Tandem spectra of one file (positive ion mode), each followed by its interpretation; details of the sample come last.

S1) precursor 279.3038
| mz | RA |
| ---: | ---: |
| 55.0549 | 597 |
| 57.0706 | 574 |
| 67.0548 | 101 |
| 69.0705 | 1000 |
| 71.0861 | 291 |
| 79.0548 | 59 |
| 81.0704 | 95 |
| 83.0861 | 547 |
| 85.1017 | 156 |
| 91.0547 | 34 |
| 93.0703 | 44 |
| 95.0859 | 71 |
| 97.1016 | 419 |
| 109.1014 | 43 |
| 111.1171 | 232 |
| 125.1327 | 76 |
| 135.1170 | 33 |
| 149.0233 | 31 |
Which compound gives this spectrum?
The ion is C20H39+. Retention 16.2 min.
Assigned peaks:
- m/z 55.0549 C4H7+
- m/z 57.0706 C4H9+
- m/z 67.0548 C5H7+
- m/z 69.0705 C5H9+
- m/z 71.0861 C5H11+
- m/z 81.0704 C6H9+
- m/z 83.0861 C6H11+
- m/z 85.1017 C6H13+
- m/z 95.0859 C7H11+
- m/z 97.1016 C7H13+
- m/z 109.1014 C8H13+
- m/z 111.1171 C8H15+
- m/z 125.1327 C9H17+

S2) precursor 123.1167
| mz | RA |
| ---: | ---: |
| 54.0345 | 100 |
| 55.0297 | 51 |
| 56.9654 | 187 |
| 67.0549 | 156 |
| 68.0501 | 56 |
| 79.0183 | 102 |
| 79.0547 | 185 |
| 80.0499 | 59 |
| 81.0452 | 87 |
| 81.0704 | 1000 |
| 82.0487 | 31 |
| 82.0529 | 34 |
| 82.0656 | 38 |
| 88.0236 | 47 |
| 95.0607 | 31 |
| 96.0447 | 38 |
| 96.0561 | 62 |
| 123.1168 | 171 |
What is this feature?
The ion is C9H15+. Retention 16.2 min.
Assigned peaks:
- m/z 67.0549 C5H7+
- m/z 79.0547 C6H7+
- m/z 81.0704 C6H9+
- m/z 123.1168 precursor

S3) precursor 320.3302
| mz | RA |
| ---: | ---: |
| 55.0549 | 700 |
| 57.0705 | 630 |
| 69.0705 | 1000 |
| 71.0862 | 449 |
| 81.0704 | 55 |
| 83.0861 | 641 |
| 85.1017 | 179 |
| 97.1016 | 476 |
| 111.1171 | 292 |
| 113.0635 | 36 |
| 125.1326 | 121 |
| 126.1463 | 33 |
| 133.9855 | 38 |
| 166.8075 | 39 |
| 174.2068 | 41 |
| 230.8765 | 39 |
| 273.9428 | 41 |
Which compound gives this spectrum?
The ion is C22H42N+. Retention 16.0 min.
Assigned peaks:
- m/z 55.0549 C4H7+
- m/z 57.0705 C4H9+
- m/z 69.0705 C5H9+
- m/z 71.0862 C5H11+
- m/z 81.0704 C6H9+
- m/z 83.0861 C6H11+
- m/z 85.1017 C6H13+
- m/z 97.1016 C7H13+
- m/z 111.1171 C8H15+
- m/z 125.1326 C9H17+

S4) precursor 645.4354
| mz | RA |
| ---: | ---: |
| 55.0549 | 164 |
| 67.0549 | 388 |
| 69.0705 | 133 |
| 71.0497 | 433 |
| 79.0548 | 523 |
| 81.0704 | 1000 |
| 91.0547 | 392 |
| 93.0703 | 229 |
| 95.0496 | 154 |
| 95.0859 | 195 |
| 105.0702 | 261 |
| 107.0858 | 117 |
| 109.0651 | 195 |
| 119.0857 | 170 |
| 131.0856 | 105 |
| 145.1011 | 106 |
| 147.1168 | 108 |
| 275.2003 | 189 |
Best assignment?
The ion is C38H61O8+. Retention 16.0 min.
Assigned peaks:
- m/z 55.0549 C4H7+
- m/z 67.0549 C5H7+
- m/z 69.0705 C5H9+
- m/z 71.0497 C4H7O+
- m/z 79.0548 C6H7+
- m/z 81.0704 C6H9+
- m/z 91.0547 C7H7+
- m/z 93.0703 C7H9+
- m/z 95.0496 C6H7O+
- m/z 95.0859 C7H11+
- m/z 105.0702 C8H9+
- m/z 107.0858 C8H11+
- m/z 109.0651 C7H9O+
- m/z 119.0857 C9H11+
- m/z 131.0856 C10H11+
- m/z 145.1011 C11H13+
- m/z 147.1168 C11H15+
- m/z 275.2003 C18H27O2+

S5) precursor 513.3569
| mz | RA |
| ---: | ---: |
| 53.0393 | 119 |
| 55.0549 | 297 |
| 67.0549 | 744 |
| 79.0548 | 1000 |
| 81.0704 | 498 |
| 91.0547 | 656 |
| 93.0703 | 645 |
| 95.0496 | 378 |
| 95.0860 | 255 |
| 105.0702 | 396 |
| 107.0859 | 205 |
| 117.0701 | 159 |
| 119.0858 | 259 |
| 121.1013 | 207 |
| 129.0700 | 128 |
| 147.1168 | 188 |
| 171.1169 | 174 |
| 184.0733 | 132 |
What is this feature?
The ion is C32H49O5+. Retention 16.0 min.
Assigned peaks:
- m/z 53.0393 C4H5+
- m/z 55.0549 C4H7+
- m/z 67.0549 C5H7+
- m/z 79.0548 C6H7+
- m/z 81.0704 C6H9+
- m/z 91.0547 C7H7+
- m/z 93.0703 C7H9+
- m/z 95.0496 C6H7O+
- m/z 95.0860 C7H11+
- m/z 105.0702 C8H9+
- m/z 107.0859 C8H11+
- m/z 117.0701 C9H9+
- m/z 119.0858 C9H11+
- m/z 121.1013 C9H13+
- m/z 129.0700 C10H9+
- m/z 147.1168 C11H15+
- m/z 171.1169 C13H15+
- m/z 184.0733 C9H12O4+•

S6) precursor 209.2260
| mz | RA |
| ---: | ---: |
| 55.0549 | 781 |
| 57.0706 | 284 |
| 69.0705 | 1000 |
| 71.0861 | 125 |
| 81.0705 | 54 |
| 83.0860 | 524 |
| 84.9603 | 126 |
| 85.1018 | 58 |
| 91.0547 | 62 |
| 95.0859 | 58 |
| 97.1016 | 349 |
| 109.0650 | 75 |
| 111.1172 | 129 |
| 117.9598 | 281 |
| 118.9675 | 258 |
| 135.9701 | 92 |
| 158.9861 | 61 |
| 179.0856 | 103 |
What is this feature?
The ion is C15H29+. Retention 16.2 min.
Assigned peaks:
- m/z 55.0549 C4H7+
- m/z 57.0706 C4H9+
- m/z 69.0705 C5H9+
- m/z 71.0861 C5H11+
- m/z 81.0705 C6H9+
- m/z 83.0860 C6H11+
- m/z 85.1018 C6H13+
- m/z 95.0859 C7H11+
- m/z 97.1016 C7H13+
- m/z 111.1172 C8H15+

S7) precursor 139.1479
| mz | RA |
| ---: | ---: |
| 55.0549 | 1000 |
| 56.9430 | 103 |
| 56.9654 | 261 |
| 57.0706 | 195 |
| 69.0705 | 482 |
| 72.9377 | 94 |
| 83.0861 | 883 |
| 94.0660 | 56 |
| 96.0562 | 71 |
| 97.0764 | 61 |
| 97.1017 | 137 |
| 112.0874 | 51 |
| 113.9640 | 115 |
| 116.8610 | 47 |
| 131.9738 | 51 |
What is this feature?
The ion is C10H19+. Retention 16.1 min.
Assigned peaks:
- m/z 55.0549 C4H7+
- m/z 57.0706 C4H9+
- m/z 69.0705 C5H9+
- m/z 83.0861 C6H11+
- m/z 97.1017 C7H13+

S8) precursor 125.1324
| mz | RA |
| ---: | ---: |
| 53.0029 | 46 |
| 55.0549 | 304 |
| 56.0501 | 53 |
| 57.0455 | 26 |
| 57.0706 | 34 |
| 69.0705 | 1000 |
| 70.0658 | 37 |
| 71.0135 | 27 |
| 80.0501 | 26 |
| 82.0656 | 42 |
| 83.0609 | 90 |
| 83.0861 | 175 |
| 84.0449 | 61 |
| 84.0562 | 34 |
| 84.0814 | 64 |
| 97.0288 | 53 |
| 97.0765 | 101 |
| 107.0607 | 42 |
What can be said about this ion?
The ion is C9H17+. Retention 16.0 min.
Assigned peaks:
- m/z 55.0549 C4H7+
- m/z 69.0705 C5H9+
- m/z 83.0861 C6H11+

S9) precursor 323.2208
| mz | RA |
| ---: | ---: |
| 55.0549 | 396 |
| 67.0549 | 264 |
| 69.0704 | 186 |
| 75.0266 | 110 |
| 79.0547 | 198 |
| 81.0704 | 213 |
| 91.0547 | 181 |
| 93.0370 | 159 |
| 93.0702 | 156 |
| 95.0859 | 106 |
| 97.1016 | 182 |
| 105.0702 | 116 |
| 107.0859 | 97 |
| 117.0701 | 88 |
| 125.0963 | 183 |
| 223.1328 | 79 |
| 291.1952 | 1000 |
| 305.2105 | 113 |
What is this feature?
The ion is C19H31O4+. Retention 16.2 min.
Assigned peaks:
- m/z 55.0549 C4H7+
- m/z 67.0549 C5H7+
- m/z 69.0704 C5H9+
- m/z 79.0547 C6H7+
- m/z 81.0704 C6H9+
- m/z 91.0547 C7H7+
- m/z 93.0702 C7H9+
- m/z 95.0859 C7H11+
- m/z 97.1016 C7H13+
- m/z 105.0702 C8H9+
- m/z 107.0859 C8H11+
- m/z 117.0701 C9H9+
- m/z 125.0963 C8H13O+
- m/z 223.1328 C13H19O3+
- m/z 291.1952 C18H27O3+

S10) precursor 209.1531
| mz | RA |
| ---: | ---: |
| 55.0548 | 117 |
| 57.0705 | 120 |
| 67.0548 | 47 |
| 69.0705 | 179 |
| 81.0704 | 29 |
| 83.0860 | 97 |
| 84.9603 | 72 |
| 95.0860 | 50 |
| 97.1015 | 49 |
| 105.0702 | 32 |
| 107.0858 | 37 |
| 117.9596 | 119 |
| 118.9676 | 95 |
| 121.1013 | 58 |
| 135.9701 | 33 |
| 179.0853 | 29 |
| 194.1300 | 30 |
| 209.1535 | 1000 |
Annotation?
Likely formula C13H20O2 ([M+H]+, ion C13H21O2+). Retention 15.9 min.
Assigned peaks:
- m/z 55.0548 C4H7+
- m/z 57.0705 C4H9+
- m/z 67.0548 C5H7+
- m/z 69.0705 C5H9+
- m/z 81.0704 C6H9+
- m/z 83.0860 C6H11+
- m/z 95.0860 C7H11+
- m/z 97.1015 C7H13+
- m/z 105.0702 C8H9+
- m/z 107.0858 C8H11+
- m/z 121.1013 C9H13+
- m/z 194.1300 C12H18O2+•
- m/z 209.1535 precursor

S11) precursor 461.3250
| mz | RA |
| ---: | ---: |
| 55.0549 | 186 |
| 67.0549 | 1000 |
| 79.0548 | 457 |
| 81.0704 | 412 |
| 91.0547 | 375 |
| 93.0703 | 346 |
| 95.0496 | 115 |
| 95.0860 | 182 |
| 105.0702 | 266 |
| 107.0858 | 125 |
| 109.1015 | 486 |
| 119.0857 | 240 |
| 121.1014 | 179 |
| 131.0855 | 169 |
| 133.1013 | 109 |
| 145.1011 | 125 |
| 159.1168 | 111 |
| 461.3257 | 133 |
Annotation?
The ion is C28H45O5+. Retention 16.3 min.
Assigned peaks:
- m/z 55.0549 C4H7+
- m/z 67.0549 C5H7+
- m/z 79.0548 C6H7+
- m/z 81.0704 C6H9+
- m/z 91.0547 C7H7+
- m/z 93.0703 C7H9+
- m/z 95.0496 C6H7O+
- m/z 95.0860 C7H11+
- m/z 105.0702 C8H9+
- m/z 107.0858 C8H11+
- m/z 109.1015 C8H13+
- m/z 119.0857 C9H11+
- m/z 121.1014 C9H13+
- m/z 131.0855 C10H11+
- m/z 133.1013 C10H13+
- m/z 145.1011 C11H13+
- m/z 159.1168 C12H15+
- m/z 461.3257 precursor

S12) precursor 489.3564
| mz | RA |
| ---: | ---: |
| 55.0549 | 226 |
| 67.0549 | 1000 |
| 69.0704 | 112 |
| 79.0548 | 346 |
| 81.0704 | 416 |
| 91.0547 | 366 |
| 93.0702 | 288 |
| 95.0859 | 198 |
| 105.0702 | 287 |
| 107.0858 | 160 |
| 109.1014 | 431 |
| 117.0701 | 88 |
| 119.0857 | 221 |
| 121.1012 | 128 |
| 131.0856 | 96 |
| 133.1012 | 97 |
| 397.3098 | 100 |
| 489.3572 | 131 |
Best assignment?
The ion is C30H49O5+. Retention 15.9 min.
Assigned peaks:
- m/z 55.0549 C4H7+
- m/z 67.0549 C5H7+
- m/z 69.0704 C5H9+
- m/z 79.0548 C6H7+
- m/z 81.0704 C6H9+
- m/z 91.0547 C7H7+
- m/z 93.0702 C7H9+
- m/z 95.0859 C7H11+
- m/z 105.0702 C8H9+
- m/z 107.0858 C8H11+
- m/z 109.1014 C8H13+
- m/z 117.0701 C9H9+
- m/z 119.0857 C9H11+
- m/z 121.1012 C9H13+
- m/z 131.0856 C10H11+
- m/z 133.1012 C10H13+
- m/z 397.3098 C27H41O2+
- m/z 489.3572 precursor

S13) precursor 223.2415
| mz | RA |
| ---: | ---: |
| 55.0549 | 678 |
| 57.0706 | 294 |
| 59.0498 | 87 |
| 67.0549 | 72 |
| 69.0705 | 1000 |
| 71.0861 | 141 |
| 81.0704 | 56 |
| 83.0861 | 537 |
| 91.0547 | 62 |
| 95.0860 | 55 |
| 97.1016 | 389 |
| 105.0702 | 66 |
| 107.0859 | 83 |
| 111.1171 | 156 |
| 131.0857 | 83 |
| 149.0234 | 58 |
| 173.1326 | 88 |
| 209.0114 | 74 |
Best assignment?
The ion is C16H31+. Retention 16.3 min.
Assigned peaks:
- m/z 55.0549 C4H7+
- m/z 57.0706 C4H9+
- m/z 67.0549 C5H7+
- m/z 69.0705 C5H9+
- m/z 71.0861 C5H11+
- m/z 81.0704 C6H9+
- m/z 83.0861 C6H11+
- m/z 95.0860 C7H11+
- m/z 97.1016 C7H13+
- m/z 111.1171 C8H15+

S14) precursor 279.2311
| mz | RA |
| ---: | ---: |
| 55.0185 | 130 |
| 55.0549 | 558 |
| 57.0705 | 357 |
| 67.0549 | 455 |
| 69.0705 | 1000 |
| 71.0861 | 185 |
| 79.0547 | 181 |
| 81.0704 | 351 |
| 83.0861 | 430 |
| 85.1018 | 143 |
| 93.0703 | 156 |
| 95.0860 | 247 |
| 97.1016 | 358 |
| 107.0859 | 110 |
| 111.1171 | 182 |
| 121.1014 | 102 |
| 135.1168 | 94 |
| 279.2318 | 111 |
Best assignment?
The ion is C18H31O2+. Retention 15.9 min.
Assigned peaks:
- m/z 55.0185 C3H3O+
- m/z 55.0549 C4H7+
- m/z 57.0705 C4H9+
- m/z 67.0549 C5H7+
- m/z 69.0705 C5H9+
- m/z 71.0861 C5H11+
- m/z 79.0547 C6H7+
- m/z 81.0704 C6H9+
- m/z 83.0861 C6H11+
- m/z 85.1018 C6H13+
- m/z 93.0703 C7H9+
- m/z 95.0860 C7H11+
- m/z 97.1016 C7H13+
- m/z 107.0859 C8H11+
- m/z 111.1171 C8H15+
- m/z 121.1014 C9H13+
- m/z 135.1168 C10H15+
- m/z 279.2318 precursor

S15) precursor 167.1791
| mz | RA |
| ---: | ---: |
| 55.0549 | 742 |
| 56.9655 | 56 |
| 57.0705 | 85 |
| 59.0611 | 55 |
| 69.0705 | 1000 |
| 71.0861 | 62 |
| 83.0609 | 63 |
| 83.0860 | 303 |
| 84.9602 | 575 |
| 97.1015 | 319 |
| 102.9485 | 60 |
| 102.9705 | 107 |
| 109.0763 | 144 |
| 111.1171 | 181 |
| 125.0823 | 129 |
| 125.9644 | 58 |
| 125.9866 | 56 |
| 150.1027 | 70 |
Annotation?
The ion is C12H23+. Retention 16.2 min.
Assigned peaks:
- m/z 55.0549 C4H7+
- m/z 57.0705 C4H9+
- m/z 69.0705 C5H9+
- m/z 71.0861 C5H11+
- m/z 83.0860 C6H11+
- m/z 97.1015 C7H13+
- m/z 111.1171 C8H15+

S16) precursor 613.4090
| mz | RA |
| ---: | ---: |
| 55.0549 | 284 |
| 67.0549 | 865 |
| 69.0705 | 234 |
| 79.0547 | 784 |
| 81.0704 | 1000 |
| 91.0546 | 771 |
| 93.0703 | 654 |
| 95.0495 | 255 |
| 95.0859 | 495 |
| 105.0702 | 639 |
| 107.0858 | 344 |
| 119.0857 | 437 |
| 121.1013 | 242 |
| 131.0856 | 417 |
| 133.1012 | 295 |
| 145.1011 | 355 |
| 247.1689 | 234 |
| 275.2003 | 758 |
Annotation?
Ion formula probably C37H57O7+. This ion alone may not settle the call. Retention 15.9 min.
Assigned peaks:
- m/z 55.0549 C4H7+
- m/z 67.0549 C5H7+
- m/z 69.0705 C5H9+
- m/z 79.0547 C6H7+
- m/z 81.0704 C6H9+
- m/z 91.0546 C7H7+
- m/z 93.0703 C7H9+
- m/z 95.0495 C6H7O+
- m/z 95.0859 C7H11+
- m/z 105.0702 C8H9+
- m/z 107.0858 C8H11+
- m/z 119.0857 C9H11+
- m/z 121.1013 C9H13+
- m/z 131.0856 C10H11+
- m/z 133.1012 C10H13+
- m/z 145.1011 C11H13+
- m/z 247.1689 C16H23O2+
- m/z 275.2003 C18H27O2+

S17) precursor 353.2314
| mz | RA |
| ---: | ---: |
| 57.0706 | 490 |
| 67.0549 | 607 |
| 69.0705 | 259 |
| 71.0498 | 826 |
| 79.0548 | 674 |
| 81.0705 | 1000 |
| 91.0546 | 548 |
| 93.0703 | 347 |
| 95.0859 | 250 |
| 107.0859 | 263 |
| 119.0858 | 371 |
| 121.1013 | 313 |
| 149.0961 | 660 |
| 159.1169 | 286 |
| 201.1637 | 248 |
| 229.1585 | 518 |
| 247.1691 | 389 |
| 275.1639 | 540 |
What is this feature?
The ion is C20H33O5+. Retention 16.0 min.
Assigned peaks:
- m/z 57.0706 C4H9+
- m/z 67.0549 C5H7+
- m/z 69.0705 C5H9+
- m/z 71.0498 C4H7O+
- m/z 79.0548 C6H7+
- m/z 81.0705 C6H9+
- m/z 91.0546 C7H7+
- m/z 93.0703 C7H9+
- m/z 95.0859 C7H11+
- m/z 107.0859 C8H11+
- m/z 119.0858 C9H11+
- m/z 121.1013 C9H13+
- m/z 149.0961 C10H13O+
- m/z 159.1169 C12H15+
- m/z 201.1637 C15H21+
- m/z 247.1691 C16H23O2+
- m/z 275.1639 C17H23O3+

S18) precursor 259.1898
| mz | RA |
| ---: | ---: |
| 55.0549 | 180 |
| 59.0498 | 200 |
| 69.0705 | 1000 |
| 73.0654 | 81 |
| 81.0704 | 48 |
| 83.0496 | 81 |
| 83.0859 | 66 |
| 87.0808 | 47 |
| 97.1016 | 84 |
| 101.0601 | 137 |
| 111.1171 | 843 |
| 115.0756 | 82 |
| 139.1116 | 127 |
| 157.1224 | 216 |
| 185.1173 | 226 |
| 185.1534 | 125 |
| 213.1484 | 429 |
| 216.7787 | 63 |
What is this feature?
Likely formula C14H26O4 ([M+H]+, ion C14H27O4+). Retention 16.2 min.
Assigned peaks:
- m/z 55.0549 C4H7+
- m/z 59.0498 C3H7O+
- m/z 69.0705 C5H9+
- m/z 73.0654 C4H9O+
- m/z 81.0704 C6H9+
- m/z 83.0496 C5H7O+
- m/z 83.0859 C6H11+
- m/z 87.0808 C5H11O+
- m/z 97.1016 C7H13+
- m/z 101.0601 C5H9O2+
- m/z 111.1171 C8H15+
- m/z 115.0756 C6H11O2+
- m/z 139.1116 C9H15O+
- m/z 157.1224 C9H17O2+
- m/z 185.1173 C10H17O3+
- m/z 185.1534 C11H21O2+
- m/z 213.1484 C12H21O3+

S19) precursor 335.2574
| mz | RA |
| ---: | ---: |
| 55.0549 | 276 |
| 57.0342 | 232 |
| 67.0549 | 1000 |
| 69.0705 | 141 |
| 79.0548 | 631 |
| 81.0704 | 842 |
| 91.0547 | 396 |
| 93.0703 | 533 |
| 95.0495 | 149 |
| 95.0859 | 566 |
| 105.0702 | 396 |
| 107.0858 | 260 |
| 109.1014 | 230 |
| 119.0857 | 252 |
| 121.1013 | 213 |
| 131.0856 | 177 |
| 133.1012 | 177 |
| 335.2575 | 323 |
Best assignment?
The ion is C21H35O3+. Retention 16.2 min.
Assigned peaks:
- m/z 55.0549 C4H7+
- m/z 57.0342 C3H5O+
- m/z 67.0549 C5H7+
- m/z 69.0705 C5H9+
- m/z 79.0548 C6H7+
- m/z 81.0704 C6H9+
- m/z 91.0547 C7H7+
- m/z 93.0703 C7H9+
- m/z 95.0495 C6H7O+
- m/z 95.0859 C7H11+
- m/z 105.0702 C8H9+
- m/z 107.0858 C8H11+
- m/z 109.1014 C8H13+
- m/z 119.0857 C9H11+
- m/z 121.1013 C9H13+
- m/z 131.0856 C10H11+
- m/z 133.1012 C10H13+
- m/z 335.2575 precursor

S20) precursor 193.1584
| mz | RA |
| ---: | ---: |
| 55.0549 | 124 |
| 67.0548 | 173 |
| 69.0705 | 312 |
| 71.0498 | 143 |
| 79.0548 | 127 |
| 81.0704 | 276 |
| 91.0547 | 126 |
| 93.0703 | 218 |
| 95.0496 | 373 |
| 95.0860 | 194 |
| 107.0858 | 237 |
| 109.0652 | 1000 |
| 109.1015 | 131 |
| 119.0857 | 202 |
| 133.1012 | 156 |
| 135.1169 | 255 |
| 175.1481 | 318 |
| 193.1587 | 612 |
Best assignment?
The ion is C13H21O+. Retention 16.0 min.
Assigned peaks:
- m/z 55.0549 C4H7+
- m/z 67.0548 C5H7+
- m/z 69.0705 C5H9+
- m/z 71.0498 C4H7O+
- m/z 79.0548 C6H7+
- m/z 81.0704 C6H9+
- m/z 91.0547 C7H7+
- m/z 93.0703 C7H9+
- m/z 95.0496 C6H7O+
- m/z 95.0860 C7H11+
- m/z 107.0858 C8H11+
- m/z 109.0652 C7H9O+
- m/z 109.1015 C8H13+
- m/z 119.0857 C9H11+
- m/z 133.1012 C10H13+
- m/z 135.1169 C10H15+
- m/z 175.1481 C13H19+
- m/z 193.1587 precursor
Possible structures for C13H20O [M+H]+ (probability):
- 0.39 Ionone, CC(=O)C=CC1C(C)=CCCC1(C)C
- 0.10 pseudoionone, CC(=O)C=CC=C(C)CCC=C(C)C
- 0.04 7-methyl-4-propan-2-yl-1,3,3a,4,5,7a-hexahydroinden-2-one, CC1=CCC(C(C)C)C2CC(=O)CC12
- 0.47 not listed

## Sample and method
Organism or sample type: Arabidopsis thaliana
MS platform: Q Exactive
Method: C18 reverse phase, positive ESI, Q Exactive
Treatment: wounding
Extract: methanol-water (1:1)
Genotype: sulfotransferase 2a mutant
Setting: far-red enriched light
Material: leaves
Time: 1 h after wounding
Title: Athaliana WT mutant 0-6h positive mode
